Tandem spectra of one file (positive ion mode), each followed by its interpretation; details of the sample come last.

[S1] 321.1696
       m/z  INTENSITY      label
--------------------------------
  107.0856         25   C8H11+
  173.0960         24 C12H13O+ (C6H12O4 lost)
  173.1324         19 C13H17+ (C5H8O5 lost)
  187.1117         23 C13H15O+ (C5H10O4 lost)
  201.0909         26 C13H13O2+ (C5H12O3 lost)
  215.1063         21 C14H15O2+ (C4H10O3 lost)
  215.1431         19 C15H19O+ (C3H6O4 lost)
  229.1228         28 C15H17O2+ (C3H8O3 lost)
  243.1022         19 C15H15O3+ (C3H10O2 lost)
  243.1382         36 C16H19O2+ (C2H6O3 lost)
  247.1335         19 C15H19O3+ (C3H6O2 lost)
  261.1133         27 C15H17O4+ (C3H8O lost)
  261.1487         33 C16H21O3+ (C2H4O2 lost)
  271.1327         19 C17H19O3+ (CH6O2 lost)
  271.1688         21
  275.1642         31 C17H23O3+ (CH2O2 lost)
  289.1075         24
  289.1436         42 C17H21O4+ (CH4O lost)
  289.1800         32
  303.1588         38 C18H23O4+ (H2O lost)
  303.1952         21
  321.1687        100 precursor
Interpretation: Ion formula C18H25O5+; adduct and structure open. (p = 1.00). Eluted at 1035 s.

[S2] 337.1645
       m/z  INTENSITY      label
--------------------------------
  145.1013         25 C11H13+ (C7H12O6 lost)
  157.1012         25 C12H13+ (C6H12O6 lost)
  159.1171         27 C12H15+ (C6H10O6 lost)
  175.1119         26 C12H15O+ (C6H10O5 lost)
  185.1327         44 C14H17+ (C4H8O6 lost)
  199.1120         34 C14H15O+ (C4H10O5 lost)
  203.1070         27 C13H15O2+ (C5H10O4 lost)
  217.1226         42 C14H17O2+ (C4H8O4 lost)
  227.1066         28 C15H15O2+ (C3H10O4 lost)
  231.1385         46 C15H19O2+ (C3H6O4 lost)
  245.1179         43 C15H17O3+ (C3H8O3 lost)
  259.1331         62 C16H19O3+ (C2H6O3 lost)
  277.1077         25 C15H17O5+ (C3H8O lost)
  277.1436         52 C16H21O4+ (C2H4O2 lost)
  287.1277         31 C17H19O4+ (CH6O2 lost)
  287.1647         40
  291.1589         48 C17H23O4+ (CH2O2 lost)
  305.1390         57 C17H21O5+ (CH4O lost)
  305.1750         28
  319.1536         34 C18H23O5+ (H2O lost)
  319.1900         38
  337.1633        100 precursor
Interpretation: Likely formula C18H24O6 ([M+H]+, ion C18H25O6+). (p = 0.84). Eluted at 1037 s.

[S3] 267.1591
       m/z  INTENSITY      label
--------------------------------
  119.0857         14 C9H11+ (C6H12O4 lost)
  123.0442         25 C7H7O2+ (C8H16O2 lost)
  133.1014         19 C10H13+ (C5H10O4 lost)
  139.0755         16 C8H11O2+ (C7H12O2 lost)
  147.0805         13 C10H11O+ (C5H12O3 lost)
  161.0964         17 C11H13O+ (C4H10O3 lost)
  161.1326         18 C12H17+ (C3H6O4 lost)
  165.0911         24 C10H13O2+ (C5H10O2 lost)
  165.1277         15 C11H17O+ (C4H6O3 lost)
  175.0755         14
  183.1020         13 C10H15O3+ (C5H8O lost)
  189.0910         13 C12H13O2+ (C3H10O2 lost)
  189.1277         30 C13H17O+ (C2H6O3 lost)
  207.1019         21 C12H15O3+ (C3H8O lost)
  207.1383        100 C13H19O2+ (C2H4O2 lost)
  217.1226         15 C14H17O2+ (CH6O2 lost)
  221.1539         15 C14H21O2+ (CH2O2 lost)
  235.0972         17
  235.1332         52 C14H19O3+ (CH4O lost)
  249.1489         27 C15H21O3+ (H2O lost)
  253.1438         46 C14H21O4+ (CH2 lost)
  267.1592         37 precursor
Interpretation: Ion formula C15H23O4+; adduct and structure open. (p = 1.00). Eluted at 1042 s.

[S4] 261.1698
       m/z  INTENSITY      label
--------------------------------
   67.0544          7 C5H7+ (C8H18O5 lost)
   81.0700         19 C6H9+ (C7H16O5 lost)
   85.0649         11 C5H9O+ (C8H16O4 lost)
  119.0858          7 C9H11+ (C4H14O5 lost)
  123.1169         10 C9H15+ (C4H10O5 lost)
  133.1013         24 C10H13+ (C3H12O5 lost)
  147.0807         13 C10H11O+ (C3H14O4 lost)
  151.1119         18 C10H15O+ (C3H10O4 lost)
  161.0961          7 C11H13O+ (C2H12O4 lost)
  165.0912         20 C10H13O2+ (C3H12O3 lost)
  169.1224         13 C10H17O2+ (C3H8O3 lost)
  179.1068         12 C11H15O2+ (C2H10O3 lost)
  187.1127          8
  187.1330        100 C10H19O3+ (C3H6O2 lost)
  193.0862          9
  197.1174         32 C11H17O3+ (C2H8O2 lost)
  201.0914         11
  201.1279         11
  201.1485          7 C11H21O3+ (C2H4O2 lost)
  215.1434          8
  229.1437          8 C12H21O4+ (CH4O lost)
  243.1384          8
Interpretation: Likely formula C13H24O5 ([M+H]+, ion C13H25O5+). (p = 0.97). Eluted at 1044 s.

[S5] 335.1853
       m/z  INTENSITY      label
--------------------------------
  119.0855         16   C9H11+
  173.0961         16 C12H13O+ (C7H14O4 lost)
  201.1280         18 C14H17O+ (C5H10O4 lost)
  215.1070         29 C14H15O2+ (C5H12O3 lost)
  215.1436         18 C15H19O+ (C4H8O4 lost)
  229.1226         25 C15H17O2+ (C4H10O3 lost)
  243.1022         17
  243.1384         26 C16H19O2+ (C3H8O3 lost)
  257.1175         24 C16H17O3+ (C3H10O2 lost)
  257.1539         28 C17H21O2+ (C2H6O3 lost)
  261.1122         15 C15H17O4+ (C4H10O lost)
  271.1694         16 C18H23O2+ (CH2O2 + H2O lost)
  275.1281         28 C16H19O4+ (C3H8O lost)
  275.1641         27 C17H23O3+ (C2H4O2 lost)
  285.1488         19 C18H21O3+ (CH6O2 lost)
  289.1441         23 C17H21O4+ (C2H6O lost)
  289.1804         21 C18H25O3+ (CH2O2 lost)
  303.1223         27
  303.1593         43 C18H23O4+ (CH4O lost)
  317.1388         23
  317.1744         34 C19H25O4+ (H2O lost)
  335.1840        100 precursor
Interpretation: Ion formula C19H27O5+; adduct and structure open. (p = 1.00). Eluted at 1042 s.

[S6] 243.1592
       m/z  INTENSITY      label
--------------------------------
   81.0699          7 C6H9+ (C7H14O4 lost)
   95.0856          9 C7H11+ (C6H12O4 lost)
  105.0700          8 C8H9+ (C5H14O4 lost)
  109.1013          7 C8H13+ (C5H10O4 lost)
  111.0805          7 C7H11O+ (C6H12O3 lost)
  113.0597          8 C6H9O2+ (C7H14O2 lost)
  119.0856          7 C9H11+ (C4H12O4 lost)
  123.0805          8 C8H11O+ (C5H12O3 lost)
  123.1169         10 C9H15+ (C4H8O4 lost)
  133.1013          9 C10H13+ (C3H10O4 lost)
  147.1169         49 C11H15+ (C2H8O4 lost)
  151.0752          8
  151.1119         10 C10H15O+ (C3H8O3 lost)
  165.1275         49 C11H17O+ (C2H6O3 lost)
  175.1118         22 C12H15O+ (CH8O3 lost)
  183.1381         19 C11H19O2+ (C2H4O2 lost)
  193.1224        100 C12H17O2+ (CH6O2 lost)
  207.1382          8 C13H19O2+ (2 H2O lost)
  211.1329         28 C12H19O3+ (CH4O lost)
  225.1486         28 C13H21O3+ (H2O lost)
  229.1436         28 C12H21O4+ (CH2 lost)
  243.1592          8 precursor
Interpretation: Ion formula C13H23O4+; adduct and structure open. (p = 1.00). Eluted at 1045 s.

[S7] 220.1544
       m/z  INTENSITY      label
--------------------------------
   83.0856         14 C6H11+ (C4H11NO4 lost)
  111.0805         20 C7H11O+ (C3H11NO3 lost)
  129.0910          2
  139.0755         14 C8H11O2+ (C2H11NO2 lost)
  143.1068          8 C8H15O2+ (C2H7NO2 lost)
  153.1276          2
  157.0860         15 C8H13O3+ (C2H9NO lost)
  171.1015          3
  189.1123        100 C9H17O4+ (CH5N lost)
  203.1278          8 C10H19O4+ (NH3 lost)
Interpretation: Likely formula C10H18O4 ([M+NH4]+, ion C10H22NO4+). Likely class: Fatty Acyls. (p = 0.99). Eluted at 1031 s.
Possible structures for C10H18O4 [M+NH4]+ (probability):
- Dimethyl suberate, COC(=O)CCCCCCC(=O)OC, p=0.43
- COC(=O)CCCCCCCC(=O)O, p=0.04
- Sebacic acid, O=C(O)CCCCCCCCC(=O)O, p=0.03
- none of these, p=0.50

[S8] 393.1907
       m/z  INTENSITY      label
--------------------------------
  213.1275         32 C15H17O+ (C6H12O6 lost)
  227.1071         30 C15H15O2+ (C6H14O5 lost)
  255.1379         42 C17H19O2+ (C4H10O5 lost)
  269.1172         26
  269.1546         34 C18H21O2+ (C3H8O5 lost)
  273.1488         33 C17H21O3+ (C4H8O4 lost)
  283.1333         39 C18H19O3+ (C3H10O4 lost)
  287.1639         34 C18H23O3+ (C3H6O4 lost)
  301.1435         51 C18H21O4+ (C3H8O3 lost)
  315.1228         29 C18H19O5+ (C3H10O2 lost)
  315.1588         69 C19H23O4+ (C2H6O3 lost)
  319.1529         52
  325.1436         27 C20H21O4+ (CH8O3 lost)
  329.1388         31 C19H21O5+ (C2H8O2 lost)
  329.1731         30
  333.1335         36 C18H21O6+ (C3H8O lost)
  333.1695         50 C19H25O5+ (C2H4O2 lost)
  343.1546         55 C20H23O5+ (CH6O2 lost)
  347.1842         28
  361.1648         60 C20H25O6+ (CH4O lost)
  375.1806         62 C21H27O6+ (H2O lost)
  393.1901        100 precursor
Interpretation: Likely formula C21H28O7 ([M+H]+, ion C21H29O7+). (p = 0.75). Eluted at 1036 s.

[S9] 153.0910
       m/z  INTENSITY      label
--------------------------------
   67.0544          4 C5H7+ (C4H6O2 lost)
   69.0700          3 C5H9+ (C4H4O2 lost)
   79.0543          3 C6H7+ (C3H6O2 lost)
   81.0700          4 C6H9+ (C3H4O2 lost)
   83.0492          3 C5H7O+ (C4H6O lost)
   91.0543          2 C7H7+ (C2H6O2 lost)
   93.0336          2 C6H5O+ (C3H8O lost)
   93.0700          8 C7H9+ (C2H4O2 lost)
   95.0492          2 C6H7O+ (C3H6O lost)
   95.0856          4 C7H11+ (C2H2O2 lost)
   97.0284          2 C5H5O2+ (C4H8 lost)
   97.0649          6 C6H9O+ (C3H4O lost)
  107.0856         19 C8H11+ (CH2O2 lost)
  109.1012          7 C8H13+ (CO2 lost)
  111.0441         15 C6H7O2+ (C3H6 lost)
  111.0805          7 C7H11O+ (C2H2O lost)
  121.0285          2
  125.0598         13 C7H9O2+ (C2H4 lost)
  125.0962         27 C8H13O+ (CO lost)
  135.0805         15 C9H11O+ (H2O lost)
  135.1169          9
  153.0911        100 precursor
Interpretation: Ion formula C9H13O2+; adduct and structure open. (p = 1.00). Eluted at 1030 s.

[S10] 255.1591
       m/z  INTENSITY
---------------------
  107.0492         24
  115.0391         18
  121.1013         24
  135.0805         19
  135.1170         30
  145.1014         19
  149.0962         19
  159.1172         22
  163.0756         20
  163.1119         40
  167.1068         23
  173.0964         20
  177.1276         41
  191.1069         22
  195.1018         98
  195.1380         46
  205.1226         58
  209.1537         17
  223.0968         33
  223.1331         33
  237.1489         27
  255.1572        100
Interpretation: No confident match or formula. Eluted at 1040 s.

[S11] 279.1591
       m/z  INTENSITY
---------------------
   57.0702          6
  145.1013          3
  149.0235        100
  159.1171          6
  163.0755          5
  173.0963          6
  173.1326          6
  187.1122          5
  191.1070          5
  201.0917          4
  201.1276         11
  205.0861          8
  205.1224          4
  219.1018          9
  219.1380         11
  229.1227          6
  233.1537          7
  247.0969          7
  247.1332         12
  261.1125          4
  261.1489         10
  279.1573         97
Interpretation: Not annotated. Eluted at 1042 s.

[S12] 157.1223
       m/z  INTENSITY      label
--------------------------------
   55.0546         29 C4H7+ (C5H10O2 lost)
   57.0338          4
   57.0702          8 C4H9+ (C5H8O2 lost)
   67.0544         12 C5H7+ (C4H10O2 lost)
   69.0700         96 C5H9+ (C4H8O2 lost)
   71.0492          3
   79.0543         14 C6H7+ (C3H10O2 lost)
   81.0700         44 C6H9+ (C3H8O2 lost)
   83.0492         12 C5H7O+ (C4H10O lost)
   83.0856          9 C6H11+ (C3H6O2 lost)
   93.0700         43 C7H9+ (C2H8O2 lost)
   95.0856         33 C7H11+ (C2H6O2 lost)
   97.0649         34 C6H9O+ (C3H8O lost)
   97.1013         63 C7H13+ (C2H4O2 lost)
  101.0598          5 C5H9O2+ (C4H8 lost)
  111.0805         14 C7H11O+ (C2H6O lost)
  111.1169         27 C8H15+ (CH2O2 lost)
  115.1119          3
  121.1012         74 C9H13+ (2 H2O lost)
  139.0755         13
  139.1119        100 C9H15O+ (H2O lost)
  157.1224         12 precursor
Interpretation: Likely formula C9H16O2 ([M+H]+, ion C9H17O2+). (p = 0.92). Eluted at 1046 s.
Possible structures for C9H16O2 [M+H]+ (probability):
- Delta-nonalactone, CCCCC1CCCC(=O)O1, p=0.10
- Allyl hexanoate, C=CCOC(=O)CCCCC, p=0.08
- Hept-trans-2-en-1-yl acetate, CCCCC=CCOC(C)=O, p=0.06
- 8-ethyloxocan-2-one, CCC1CCCCCC(=O)O1, p=0.06
- -Nonanolactone, CCCCCC1CCC(=O)O1, p=0.05
- none of these, p=0.65

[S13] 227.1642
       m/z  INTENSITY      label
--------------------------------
  107.0856          6 C8H11+ (C5H12O3 lost)
  109.1013          4 C8H13+ (C5H10O3 lost)
  111.0806          3
  121.1013         16 C9H13+ (C4H10O3 lost)
  125.0962         18 C8H13O+ (C5H10O2 lost)
  139.1120          3
  149.0963         30 C10H13O+ (C3H10O2 lost)
  151.1118          3
  153.0911        100 C9H13O2+ (C4H10O lost)
  167.1068         14 C10H15O2+ (C3H8O lost)
  177.0910          3
  181.1224          7 C11H17O2+ (C2H6O lost)
  195.1017          5
  209.1174          3
  209.1538          3
Interpretation: Ion formula C13H23O3+; adduct and structure open. (p = 1.00). Eluted at 1032 s.

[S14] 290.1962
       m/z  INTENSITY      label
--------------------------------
   67.0544          2
   85.0648          7   C5H9O+
  111.0441         22 C6H7O2+ (C8H21NO3 lost)
  119.0857          3
  121.1012         13 C9H13+ (C5H15NO5 lost)
  125.0598         27 C7H9O2+ (C7H19NO3 lost)
  135.1169         14 C10H15+ (C4H13NO5 lost)
  143.0704          5 C7H11O3+ (C7H17NO2 lost)
  145.1013         13 C11H13+ (C3H15NO5 lost)
  147.1170          3
  161.0812          3
  163.1118        100 C11H15O+ (C3H13NO4 lost)
  165.1276          4 C11H17O+ (C3H11NO4 lost)
  175.0965          4
  181.1224          6 C11H17O2+ (C3H11NO3 lost)
  191.1067         23 C12H15O2+ (C2H13NO3 lost)
  195.1381         83 C12H19O2+ (C2H9NO3 lost)
  209.1174         62 C12H17O3+ (C2H11NO2 lost)
  223.1331          9 C13H19O3+ (CH9NO2 lost)
  227.1279          2
  241.1435         94 C13H21O4+ (CH7NO lost)
  273.1697         16 C14H25O5+ (NH3 lost)
Interpretation: Ion formula C14H28NO5+; adduct and structure open. (p = 1.00). Eluted at 1034 s.

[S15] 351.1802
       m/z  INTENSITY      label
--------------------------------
  213.1280         20 C15H17O+ (C4H10O5 lost)
  217.1222         21 C14H17O2+ (C5H10O4 lost)
  227.1425         18 C16H19O+ (C3H8O5 lost)
  231.1385         26 C15H19O2+ (C4H8O4 lost)
  241.1232         16 C16H17O2+ (C3H10O4 lost)
  245.1173         21 C15H17O3+ (C4H10O3 lost)
  245.1538         25 C16H21O2+ (C3H6O4 lost)
  255.1385         16 C17H19O2+ (C2H8O4 lost)
  259.1330         22 C16H19O3+ (C3H8O3 lost)
  273.1124         15 C16H17O4+ (C3H10O2 lost)
  273.1489         37 C17H21O3+ (C2H6O3 lost)
  277.1440         20 C16H21O4+ (C3H6O2 lost)
  287.1638         20 C18H23O3+ (CH2O2 + H2O lost)
  291.1217         19
  291.1596         31 C17H23O4+ (C2H4O2 lost)
  301.1437         31 C18H21O4+ (CH6O2 lost)
  305.1756         26 C18H25O4+ (CH2O2 lost)
  315.1588         18 C19H23O4+ (2 H2O lost)
  319.1538         38 C18H23O5+ (CH4O lost)
  333.1695         44 C19H25O5+ (H2O lost)
  333.2048         16
  351.1789        100 precursor
Interpretation: Likely formula C19H26O6 ([M+H]+, ion C19H27O6+). (p = 0.88). Eluted at 1036 s.

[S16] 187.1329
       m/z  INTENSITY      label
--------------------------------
   57.0702         23 C4H9+ (C6H10O3 lost)
   59.0495          4 C3H7O+ (C7H12O2 lost)
   67.0544          9 C5H7+ (C5H12O3 lost)
   71.0492          8 C4H7O+ (C6H12O2 lost)
   81.0699         22 C6H9+ (C4H10O3 lost)
   83.0856         17 C6H11+ (C4H8O3 lost)
   85.0648          5 C5H9O+ (C5H10O2 lost)
   93.0700          9 C7H9+ (C3H10O3 lost)
   95.0855          7 C7H11+ (C3H8O3 lost)
   99.0441        100 C5H7O2+ (C5H12O lost)
  109.1013         34 C8H13+ (C2H6O3 lost)
  111.0806          6 C7H11O+ (C3H8O2 lost)
  123.1169         77 C9H15+ (CH2O2 + H2O lost)
  127.0755          6 C7H11O2+ (C3H8O lost)
  127.1118         24 C8H15O+ (C2H4O2 lost)
  133.1013         28 C10H13+ (3 H2O lost)
  137.0963          5 C9H13O+ (CH6O2 lost)
  141.1275          6 C9H17O+ (CH2O2 lost)
  151.1119          9 C10H15O+ (2 H2O lost)
  155.1068         54 C9H15O2+ (CH4O lost)
  169.1226          4 C10H17O2+ (H2O lost)
  187.1329         33 precursor
Interpretation: Ion formula C10H19O3+; adduct and structure open. (p = 1.00). Eluted at 1041 s.

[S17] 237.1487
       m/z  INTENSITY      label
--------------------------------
  107.0857         15 C8H11+ (C6H10O3 lost)
  109.0649         30 C7H9O+ (C7H12O2 lost)
  111.0441         19 C6H7O2+ (C8H14O lost)
  111.0805         27 C7H11O+ (C7H10O2 lost)
  121.1013         20 C9H13+ (C5H8O3 lost)
  123.0805         40 C8H11O+ (C6H10O2 lost)
  135.0806         17 C9H11O+ (C5H10O2 lost)
  135.1169         13 C10H15+ (C4H6O3 lost)
  137.0599         96 C8H9O2+ (C6H12O lost)
  149.0963         14 C10H13O+ (C4H8O2 lost)
  159.1171         22 C12H15+ (C2H6O3 lost)
  163.0755         21 C10H11O2+ (C4H10O lost)
  163.1119         21 C11H15O+ (C3H6O2 lost)
  177.0913         34 C11H13O2+ (C3H8O lost)
  177.1276         48 C12H17O+ (C2H4O2 lost)
  179.1068         28 C11H15O2+ (C3H6O lost)
  191.1430         18 C13H19O+ (CH2O2 lost)
  205.0862         28
  205.1226         32 C13H17O2+ (CH4O lost)
  209.0961         17
  219.1383         30 C14H19O2+ (H2O lost)
  237.1488        100 precursor
Interpretation: Ion formula C14H21O3+; adduct and structure open. (p = 1.00). Eluted at 1043 s.

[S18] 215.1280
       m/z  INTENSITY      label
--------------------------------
   81.0699         20 C6H9+ (C5H10O4 lost)
   95.0856         66 C7H11+ (C4H8O4 lost)
  105.0701         15 C8H9+ (C3H10O4 lost)
  109.1013         31 C8H13+ (C3H6O4 lost)
  119.0856         11 C9H11+ (C2H8O4 lost)
  121.1013         29 C9H13+ (C2H6O4 lost)
  123.0805         81 C8H11O+ (C3H8O3 lost)
  123.1169         18 C9H15+ (C2H4O4 lost)
  127.1119         35 C8H15O+ (C3H4O3 lost)
  137.0963         24 C9H13O+ (C2H6O3 lost)
  139.1119         22 C9H15O+ (C2H4O3 lost)
  149.0962         14 C10H13O+ (CH6O3 lost)
  151.0755        100 C9H11O2+ (C2H8O2 lost)
  151.1483         17
  155.1068         52 C9H15O2+ (C2H4O2 lost)
  165.0913         19 C10H13O2+ (CH6O2 lost)
  167.1068         13 C10H15O2+ (CH4O2 lost)
  183.1017         35 C10H15O3+ (CH4O lost)
  187.1117         11
  197.1538         16
  201.1122         15 C10H17O4+ (CH2 lost)
  215.1279         15 precursor
Interpretation: Likely formula C11H18O4 ([M+H]+, ion C11H19O4+). (p = 0.97). Eluted at 1043 s.

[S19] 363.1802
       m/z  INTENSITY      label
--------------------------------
  211.1120         23 C15H15O+ (C5H12O5 lost)
  215.1071         29 C14H15O2+ (C6H12O4 lost)
  225.1278         38 C16H17O+ (C4H10O5 lost)
  229.1227         27 C15H17O2+ (C5H10O4 lost)
  243.1019         26 C15H15O3+ (C5H12O3 lost)
  243.1381         36 C16H19O2+ (C4H8O4 lost)
  253.1227         26 C17H17O2+ (C3H10O4 lost)
  257.1180         29 C16H17O3+ (C4H10O3 lost)
  257.1540         34 C17H21O2+ (C3H6O4 lost)
  267.1381         24 C18H19O2+ (C2H8O4 lost)
  271.1333         25 C17H19O3+ (C3H8O3 lost)
  271.1696         22 C18H23O2+ (C2H4O4 lost)
  285.1491         60 C18H21O3+ (C2H6O3 lost)
  299.1646         30 C19H23O3+ (CH2O2 + H2O lost)
  303.1212         24
  303.1596         53 C18H23O4+ (C2H4O2 lost)
  313.1439         37 C19H21O4+ (CH6O2 lost)
  317.1749         41 C19H25O4+ (CH2O2 lost)
  331.1542         56 C19H23O5+ (CH4O lost)
  345.1699         56 C20H25O5+ (H2O lost)
  345.2060         28
  363.1791        100 precursor
Interpretation: Likely formula C20H26O6 ([M+H]+, ion C20H27O6+). (p = 0.87). Eluted at 1041 s.

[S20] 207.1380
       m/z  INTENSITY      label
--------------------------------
  105.0336          7 C7H5O+ (C6H14O lost)
  105.0700          5 C8H9+ (C5H10O2 lost)
  107.0855         13 C8H11+ (C5H8O2 lost)
  109.0649          4 C7H9O+ (C6H10O lost)
  119.0856         18 C9H11+ (C4H8O2 lost)
  121.1012          6 C9H13+ (C4H6O2 lost)
  123.0805          9 C8H11O+ (C5H8O lost)
  123.1169          4 C9H15+ (C4H4O2 lost)
  133.1013          8 C10H13+ (C3H6O2 lost)
  137.0962          4 C9H13O+ (C4H6O lost)
  147.0572          4
  147.0805         17 C10H11O+ (C3H8O lost)
  147.1169         37 C11H15+ (C2H4O2 lost)
  149.0962         18 C10H13O+ (C3H6O lost)
  151.0755         29 C9H11O2+ (C4H8 lost)
  151.1118          4 C10H15O+ (C3H4O lost)
  161.1325          9 C12H17+ (CH2O2 lost)
  165.1274         13 C11H17O+ (C2H2O lost)
  171.1168         18 C13H15+ (2 H2O lost)
  175.0754         34
  189.1274         26 C13H17O+ (H2O lost)
  207.1381        100 precursor
Interpretation: Ion formula C13H19O2+; adduct and structure open. (p = 1.00). Eluted at 1029 s.

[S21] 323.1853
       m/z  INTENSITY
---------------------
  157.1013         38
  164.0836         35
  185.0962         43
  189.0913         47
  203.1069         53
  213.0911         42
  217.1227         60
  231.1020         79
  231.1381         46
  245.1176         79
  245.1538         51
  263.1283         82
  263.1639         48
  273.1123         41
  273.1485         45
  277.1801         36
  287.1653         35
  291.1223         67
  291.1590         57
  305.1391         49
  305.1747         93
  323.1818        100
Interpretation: Not annotated. Eluted at 1032 s.

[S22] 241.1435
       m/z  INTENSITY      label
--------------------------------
   85.0648         17 C5H9O+ (C8H12O3 lost)
   95.0856         16 C7H11+ (C6H10O4 lost)
  107.0856         21 C8H11+ (C5H10O4 lost)
  111.0441         20 C6H7O2+ (C7H14O2 lost)
  121.1012         37 C9H13+ (C4H8O4 lost)
  125.0599         23 C7H9O2+ (C6H12O2 lost)
  135.1169         45 C10H15+ (C3H6O4 lost)
  145.1013         24 C11H13+ (C2H8O4 lost)
  149.0962         19 C10H13O+ (C3H8O3 lost)
  163.1118        100 C11H15O+ (C2H6O3 lost)
  167.1068         16 C10H15O2+ (C3H6O2 lost)
  181.0860         25 C10H13O3+ (C3H8O lost)
  181.1223         45 C11H17O2+ (C2H4O2 lost)
  191.1068         50 C12H15O2+ (CH6O2 lost)
  195.1381         19 C12H19O2+ (CH2O2 lost)
  199.0965         33 C10H15O4+ (C3H6 lost)
  209.1173         52 C12H17O3+ (CH4O lost)
  209.1536         19
  223.1330         35 C13H19O3+ (H2O lost)
  223.1693         28
  227.1278         56 C12H19O4+ (CH2 lost)
  241.1434         34 precursor
Interpretation: Likely formula C13H20O4 ([M+H]+, ion C13H21O4+). (p = 0.90). Eluted at 1046 s.

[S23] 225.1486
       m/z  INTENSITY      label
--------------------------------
   93.0700          6 C7H9+ (C6H12O3 lost)
   95.0492         29 C6H7O+ (C7H14O2 lost)
   95.0856          7 C7H11+ (C6H10O3 lost)
   97.0650          6 C6H9O+ (C7H12O2 lost)
  105.0699         10 C8H9+ (C5H12O3 lost)
  107.0856          8 C8H11+ (C5H10O3 lost)
  109.0649          7 C7H9O+ (C6H12O2 lost)
  109.1013         29 C8H13+ (C5H8O3 lost)
  119.0857         11 C9H11+ (C4H10O3 lost)
  121.1012         11 C9H13+ (C4H8O3 lost)
  133.1014          7 C10H13+ (C3H8O3 lost)
  137.0963         10 C9H13O+ (C4H8O2 lost)
  147.1169         46 C11H15+ (C2H6O3 lost)
  149.0963          9 C10H13O+ (C3H8O2 lost)
  151.1121          7 C10H15O+ (C3H6O2 lost)
  165.0912         41 C10H13O2+ (C3H8O lost)
  165.1275         22 C11H17O+ (C2H4O2 lost)
  175.1120         15 C12H15O+ (CH6O2 lost)
  189.1274         10 C13H17O+ (2 H2O lost)
  193.1225         48 C12H17O2+ (CH4O lost)
  207.1382         62 C13H19O2+ (H2O lost)
  225.1487        100 precursor
Interpretation: Ion formula C13H21O3+; adduct and structure open. (p = 1.00). Eluted at 1040 s.

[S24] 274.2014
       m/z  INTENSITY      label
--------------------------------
   95.0492          9 C6H7O+ (C8H21NO3 lost)
   99.0441          2
  121.1013          2
  145.1012          2
  147.1169          3
  149.0965          2
  163.1118          3
  164.1152          7
  171.1169          2
  189.1277          3
  192.1099          3
  196.1414          4
  197.1537          5 C12H21O2+ (C2H7NO2 lost)
  207.1381         40 C13H19O2+ (CH9NO2 lost)
  210.1206          4
  216.2163          2
  225.1130          8
  225.1487        100 C13H21O3+ (CH7NO lost)
  239.1643         13 C14H23O3+ (H2O + NH3 lost)
  242.1468          2
  257.1747          4
Interpretation: Likely formula C14H24O4 ([M+NH4]+, ion C14H28NO4+). (p = 0.97). Eluted at 1040 s.

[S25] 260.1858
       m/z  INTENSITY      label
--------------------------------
  123.1168          9 C9H15+ (C4H11NO4 lost)
  133.1012          9 C10H13+ (C3H13NO4 lost)
  139.1118         12 C9H15O+ (C4H11NO3 lost)
  147.1169         30 C11H15+ (C2H11NO4 lost)
  151.1119         10 C10H15O+ (C3H11NO3 lost)
  165.1275         37 C11H17O+ (C2H9NO3 lost)
  167.1067          6 C10H15O2+ (C3H11NO2 lost)
  168.1098         15
  169.1221          8 C10H17O2+ (C3H9NO2 lost)
  175.1122         13 C12H15O+ (CH11NO3 lost)
  183.1382         17 C11H19O2+ (C2H7NO2 lost)
  187.1332          7 C10H19O3+ (C3H7NO lost)
  193.1225        100 C12H17O2+ (CH9NO2 lost)
  196.1051          6
  197.1539         16 C12H21O2+ (CH5NO2 lost)
  200.1158          6
  211.1330         30 C12H19O3+ (CH7NO lost)
  214.1310          6
  225.1487         47 C13H21O3+ (H2O + NH3 lost)
  225.1847          7
  229.1438         45 C12H21O4+ (CH5N lost)
  243.1591         32 C13H23O4+ (NH3 lost)
Interpretation: Ion formula C13H26NO4+; adduct and structure open. (p = 1.00). Eluted at 1044 s.

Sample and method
Listed for the study as a whole: Synechococcus, environmental samples
Mass spectrometer: Q Exactive HF
Preparation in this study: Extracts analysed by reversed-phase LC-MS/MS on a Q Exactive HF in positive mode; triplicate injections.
Sample: method: positive mode LC-MS/MS, Q Exactive HF
Dataset: DOM Interlab-LCMS 2021 - Lab24
Tags: InterLab Study, DOM
Accession: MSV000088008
